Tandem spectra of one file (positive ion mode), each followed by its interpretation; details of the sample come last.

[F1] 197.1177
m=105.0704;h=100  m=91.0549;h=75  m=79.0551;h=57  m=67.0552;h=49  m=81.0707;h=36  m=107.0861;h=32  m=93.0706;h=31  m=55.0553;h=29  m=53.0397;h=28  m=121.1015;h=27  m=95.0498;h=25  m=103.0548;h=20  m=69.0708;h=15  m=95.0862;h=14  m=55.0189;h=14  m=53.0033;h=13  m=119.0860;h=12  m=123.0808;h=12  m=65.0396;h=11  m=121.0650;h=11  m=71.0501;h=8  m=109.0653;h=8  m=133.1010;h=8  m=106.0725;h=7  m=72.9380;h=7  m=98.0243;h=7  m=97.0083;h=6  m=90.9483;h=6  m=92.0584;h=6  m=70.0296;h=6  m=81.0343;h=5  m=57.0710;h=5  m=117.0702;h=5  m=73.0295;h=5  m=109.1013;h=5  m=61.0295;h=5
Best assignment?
C11H17O3+; most likely C11H16O3 as [M+H]+. No structure assigned. Estimated probability 0.95. tR 353 s.
Assigned peaks: m/z 53.0033 C3HO+; m/z 53.0397 C4H5+; m/z 55.0189 C3H3O+; m/z 55.0553 C4H7+; m/z 57.0710 C4H9+; m/z 61.0295 C2H5O2+; m/z 65.0396 C5H5+; m/z 67.0552 C5H7+; m/z 69.0708 C5H9+; m/z 71.0501 C4H7O+; m/z 73.0295 C3H5O2+; m/z 79.0551 C6H7+; m/z 81.0343 C5H5O+; m/z 81.0707 C6H9+; m/z 91.0549 C7H7+; m/z 93.0706 C7H9+; m/z 95.0498 C6H7O+; m/z 95.0862 C7H11+; m/z 103.0548 C8H7+; m/z 105.0704 C8H9+; m/z 107.0861 C8H11+; m/z 109.0653 C7H9O+; m/z 109.1013 C8H13+; m/z 117.0702 C9H9+; m/z 119.0860 C9H11+; m/z 121.0650 C8H9O+; m/z 121.1015 C9H13+; m/z 123.0808 C8H11O+; m/z 133.1010 C10H13+
Candidates for C11H16O3 [M+H]+, with the chance of each: Loliolide, CC1(C)CC(O)CC2(C)OC(=O)C=C12: 0.15; something else: 0.85

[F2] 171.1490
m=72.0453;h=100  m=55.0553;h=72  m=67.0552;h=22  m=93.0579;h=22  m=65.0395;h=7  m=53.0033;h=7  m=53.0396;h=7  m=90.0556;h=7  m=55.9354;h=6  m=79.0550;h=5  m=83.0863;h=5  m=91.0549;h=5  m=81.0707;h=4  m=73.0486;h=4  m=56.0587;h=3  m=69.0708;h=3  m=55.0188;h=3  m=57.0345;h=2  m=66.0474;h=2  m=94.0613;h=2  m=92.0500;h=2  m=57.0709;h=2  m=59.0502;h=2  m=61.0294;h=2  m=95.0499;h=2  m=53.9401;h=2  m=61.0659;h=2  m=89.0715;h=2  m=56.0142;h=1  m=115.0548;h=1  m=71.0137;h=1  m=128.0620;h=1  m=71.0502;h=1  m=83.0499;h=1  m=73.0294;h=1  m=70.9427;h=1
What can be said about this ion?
C9H19N2O+; most likely C9H18N2O as [M+H]+. No structure assigned. Estimated probability 0.92. tR 351 s.
Assigned peaks: m/z 53.0033 C3HO+; m/z 53.0396 C4H5+; m/z 55.0553 C4H7+; m/z 65.0395 C5H5+; m/z 67.0552 C5H7+; m/z 72.0453 C3H6NO+; m/z 79.0550 C6H7+; m/z 83.0863 C6H11+; m/z 91.0549 C7H7+; m/z 93.0579 C6H7N+•
Candidates for C9H18N2O [M+H]+, with the chance of each: 3-Cyclohexyl-1,1-dimethylurea, CN(C)C(=O)NC1CCCCC1: 0.39; something else: 0.61

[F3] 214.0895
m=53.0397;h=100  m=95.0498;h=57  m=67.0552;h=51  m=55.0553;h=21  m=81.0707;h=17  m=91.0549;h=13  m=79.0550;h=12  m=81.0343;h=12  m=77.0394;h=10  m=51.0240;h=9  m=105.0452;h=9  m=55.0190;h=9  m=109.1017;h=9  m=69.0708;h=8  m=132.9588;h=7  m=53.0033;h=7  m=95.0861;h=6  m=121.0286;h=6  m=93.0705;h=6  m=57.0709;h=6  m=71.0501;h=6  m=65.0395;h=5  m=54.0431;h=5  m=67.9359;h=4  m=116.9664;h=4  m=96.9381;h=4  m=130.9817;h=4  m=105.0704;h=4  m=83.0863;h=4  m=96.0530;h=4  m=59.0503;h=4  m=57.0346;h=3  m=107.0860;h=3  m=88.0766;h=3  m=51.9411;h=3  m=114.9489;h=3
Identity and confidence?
Ion formula C10H16NO2S+; adduct and structure open. Estimated probability 0.98. tR 326 s.
Assigned peaks: m/z 51.0240 C4H3+; m/z 53.0033 C3HO+; m/z 53.0397 C4H5+; m/z 55.0190 C3H3O+; m/z 55.0553 C4H7+; m/z 57.0709 C4H9+; m/z 65.0395 C5H5+; m/z 67.0552 C5H7+; m/z 69.0708 C5H9+; m/z 71.0501 C4H7O+; m/z 77.0394 C6H5+; m/z 79.0550 C6H7+; m/z 81.0343 C5H5O+; m/z 81.0707 C6H9+; m/z 91.0549 C7H7+; m/z 93.0705 C7H9+; m/z 95.0498 C6H7O+; m/z 95.0861 C7H11+; m/z 109.1017 C8H13+; m/z 121.0286 C7H5O2+

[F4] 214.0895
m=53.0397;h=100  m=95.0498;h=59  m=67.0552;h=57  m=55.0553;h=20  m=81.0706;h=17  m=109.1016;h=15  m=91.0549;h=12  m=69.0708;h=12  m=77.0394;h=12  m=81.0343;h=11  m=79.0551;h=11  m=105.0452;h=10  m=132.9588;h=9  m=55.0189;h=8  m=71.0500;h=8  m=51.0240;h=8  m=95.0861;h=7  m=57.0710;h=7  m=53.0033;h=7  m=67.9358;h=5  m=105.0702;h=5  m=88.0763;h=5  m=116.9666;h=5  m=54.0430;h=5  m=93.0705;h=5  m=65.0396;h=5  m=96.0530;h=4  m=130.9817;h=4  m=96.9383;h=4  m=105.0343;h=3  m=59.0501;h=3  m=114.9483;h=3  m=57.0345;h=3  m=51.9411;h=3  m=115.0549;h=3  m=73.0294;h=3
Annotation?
Ion formula C10H16NO2S+; adduct and structure open. Estimated probability 0.98. tR 316 s.
Assigned peaks: m/z 51.0240 C4H3+; m/z 53.0033 C3HO+; m/z 53.0397 C4H5+; m/z 55.0189 C3H3O+; m/z 55.0553 C4H7+; m/z 57.0710 C4H9+; m/z 65.0396 C5H5+; m/z 67.0552 C5H7+; m/z 69.0708 C5H9+; m/z 71.0500 C4H7O+; m/z 77.0394 C6H5+; m/z 79.0551 C6H7+; m/z 81.0343 C5H5O+; m/z 81.0706 C6H9+; m/z 88.0763 C4H10NO+; m/z 91.0549 C7H7+; m/z 93.0705 C7H9+; m/z 95.0498 C6H7O+; m/z 95.0861 C7H11+; m/z 105.0702 C8H9+; m/z 109.1016 C8H13+

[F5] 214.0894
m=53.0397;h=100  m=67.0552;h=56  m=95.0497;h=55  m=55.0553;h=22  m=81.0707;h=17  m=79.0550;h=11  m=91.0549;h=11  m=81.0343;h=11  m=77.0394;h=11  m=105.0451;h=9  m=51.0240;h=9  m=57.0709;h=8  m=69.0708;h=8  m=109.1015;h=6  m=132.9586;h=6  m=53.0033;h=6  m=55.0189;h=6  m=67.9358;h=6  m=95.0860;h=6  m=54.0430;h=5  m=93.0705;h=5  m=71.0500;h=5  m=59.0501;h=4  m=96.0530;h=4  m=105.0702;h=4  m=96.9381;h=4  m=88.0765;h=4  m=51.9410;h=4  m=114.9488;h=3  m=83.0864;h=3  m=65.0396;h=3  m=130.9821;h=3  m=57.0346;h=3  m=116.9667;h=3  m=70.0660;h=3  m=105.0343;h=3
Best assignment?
Ion formula C10H16NO2S+; adduct and structure open. Estimated probability 0.98. tR 336 s.
Assigned peaks: m/z 51.0240 C4H3+; m/z 53.0033 C3HO+; m/z 53.0397 C4H5+; m/z 55.0189 C3H3O+; m/z 55.0553 C4H7+; m/z 57.0709 C4H9+; m/z 59.0501 C3H7O+; m/z 67.0552 C5H7+; m/z 69.0708 C5H9+; m/z 71.0500 C4H7O+; m/z 77.0394 C6H5+; m/z 79.0550 C6H7+; m/z 81.0343 C5H5O+; m/z 81.0707 C6H9+; m/z 91.0549 C7H7+; m/z 93.0705 C7H9+; m/z 95.0497 C6H7O+; m/z 95.0860 C7H11+; m/z 109.1015 C8H13+

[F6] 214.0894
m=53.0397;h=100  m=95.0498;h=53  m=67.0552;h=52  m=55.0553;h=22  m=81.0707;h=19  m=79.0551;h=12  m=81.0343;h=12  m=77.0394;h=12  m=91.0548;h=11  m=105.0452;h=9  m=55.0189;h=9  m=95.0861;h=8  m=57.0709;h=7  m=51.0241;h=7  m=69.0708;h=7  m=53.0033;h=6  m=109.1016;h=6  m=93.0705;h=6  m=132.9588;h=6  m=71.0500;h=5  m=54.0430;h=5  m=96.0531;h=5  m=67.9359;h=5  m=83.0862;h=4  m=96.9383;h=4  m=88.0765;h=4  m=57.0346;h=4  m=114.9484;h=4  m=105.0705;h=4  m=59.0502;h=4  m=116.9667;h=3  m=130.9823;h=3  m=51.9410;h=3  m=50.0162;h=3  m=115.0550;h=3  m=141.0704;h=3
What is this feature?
Ion formula C10H16NO2S+; adduct and structure open. Estimated probability 0.98. tR 346 s.
Assigned peaks: m/z 51.0241 C4H3+; m/z 53.0033 C3HO+; m/z 53.0397 C4H5+; m/z 55.0189 C3H3O+; m/z 55.0553 C4H7+; m/z 57.0709 C4H9+; m/z 67.0552 C5H7+; m/z 69.0708 C5H9+; m/z 71.0500 C4H7O+; m/z 77.0394 C6H5+; m/z 79.0551 C6H7+; m/z 81.0343 C5H5O+; m/z 81.0707 C6H9+; m/z 83.0862 C6H11+; m/z 91.0548 C7H7+; m/z 93.0705 C7H9+; m/z 95.0498 C6H7O+; m/z 95.0861 C7H11+; m/z 109.1016 C8H13+

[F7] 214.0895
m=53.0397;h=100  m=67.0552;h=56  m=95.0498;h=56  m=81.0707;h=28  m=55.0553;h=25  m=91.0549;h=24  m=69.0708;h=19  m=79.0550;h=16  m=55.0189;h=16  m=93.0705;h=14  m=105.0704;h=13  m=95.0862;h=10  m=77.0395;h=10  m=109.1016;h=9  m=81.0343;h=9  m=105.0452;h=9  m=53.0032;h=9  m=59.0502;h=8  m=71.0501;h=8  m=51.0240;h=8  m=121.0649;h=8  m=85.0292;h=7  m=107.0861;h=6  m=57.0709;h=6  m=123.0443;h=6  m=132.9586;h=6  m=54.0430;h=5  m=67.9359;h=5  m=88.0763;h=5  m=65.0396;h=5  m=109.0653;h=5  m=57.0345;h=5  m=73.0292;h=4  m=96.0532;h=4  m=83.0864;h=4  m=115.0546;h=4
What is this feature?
Ion formula C10H16NO2S+; adduct and structure open. Estimated probability 0.98. tR 355 s.
Assigned peaks: m/z 51.0240 C4H3+; m/z 53.0032 C3HO+; m/z 53.0397 C4H5+; m/z 55.0189 C3H3O+; m/z 55.0553 C4H7+; m/z 57.0345 C3H5O+; m/z 57.0709 C4H9+; m/z 59.0502 C3H7O+; m/z 65.0396 C5H5+; m/z 67.0552 C5H7+; m/z 69.0708 C5H9+; m/z 71.0501 C4H7O+; m/z 73.0292 C3H5O2+; m/z 77.0395 C6H5+; m/z 79.0550 C6H7+; m/z 81.0343 C5H5O+; m/z 81.0707 C6H9+; m/z 85.0292 C4H5O2+; m/z 88.0763 C4H10NO+; m/z 91.0549 C7H7+; m/z 93.0705 C7H9+; m/z 95.0498 C6H7O+; m/z 95.0862 C7H11+; m/z 105.0704 C8H9+; m/z 107.0861 C8H11+; m/z 109.0653 C7H9O+; m/z 109.1016 C8H13+; m/z 121.0649 C8H9O+; m/z 123.0443 C7H7O2+

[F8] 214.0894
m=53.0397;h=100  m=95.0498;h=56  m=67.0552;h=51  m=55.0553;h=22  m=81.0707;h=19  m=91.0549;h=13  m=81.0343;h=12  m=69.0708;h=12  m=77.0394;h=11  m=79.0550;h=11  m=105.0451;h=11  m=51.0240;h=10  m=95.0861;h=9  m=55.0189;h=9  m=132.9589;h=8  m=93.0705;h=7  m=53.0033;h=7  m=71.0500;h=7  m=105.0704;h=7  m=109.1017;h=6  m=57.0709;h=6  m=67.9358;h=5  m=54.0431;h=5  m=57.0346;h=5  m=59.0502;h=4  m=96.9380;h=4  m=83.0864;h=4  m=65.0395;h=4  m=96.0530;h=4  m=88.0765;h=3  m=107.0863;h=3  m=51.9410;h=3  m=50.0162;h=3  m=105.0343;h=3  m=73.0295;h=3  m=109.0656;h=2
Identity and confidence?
Ion formula C10H16NO2S+; adduct and structure open. Estimated probability 0.98. tR 369 s.
Assigned peaks: m/z 51.0240 C4H3+; m/z 53.0033 C3HO+; m/z 53.0397 C4H5+; m/z 55.0189 C3H3O+; m/z 55.0553 C4H7+; m/z 57.0346 C3H5O+; m/z 57.0709 C4H9+; m/z 59.0502 C3H7O+; m/z 67.0552 C5H7+; m/z 69.0708 C5H9+; m/z 71.0500 C4H7O+; m/z 77.0394 C6H5+; m/z 79.0550 C6H7+; m/z 81.0343 C5H5O+; m/z 81.0707 C6H9+; m/z 83.0864 C6H11+; m/z 91.0549 C7H7+; m/z 93.0705 C7H9+; m/z 95.0498 C6H7O+; m/z 95.0861 C7H11+; m/z 105.0704 C8H9+; m/z 109.1017 C8H13+

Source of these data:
Source: Desmonostoc muscorum
Acquired on: Q Exactive Focus
Preparation in this study: SPE fractionation with n-hexane, ethyl acetate and methanol; analysed on a Q Exactive Focus.
This injection: strain: LEGE 12446; material: cyanobacterial biomass extract; method: Q Exactive Focus
Data set: Desmonostoc muscorum LEGE 12446
Keywords: Cyanobacteria, Natural Products
Repository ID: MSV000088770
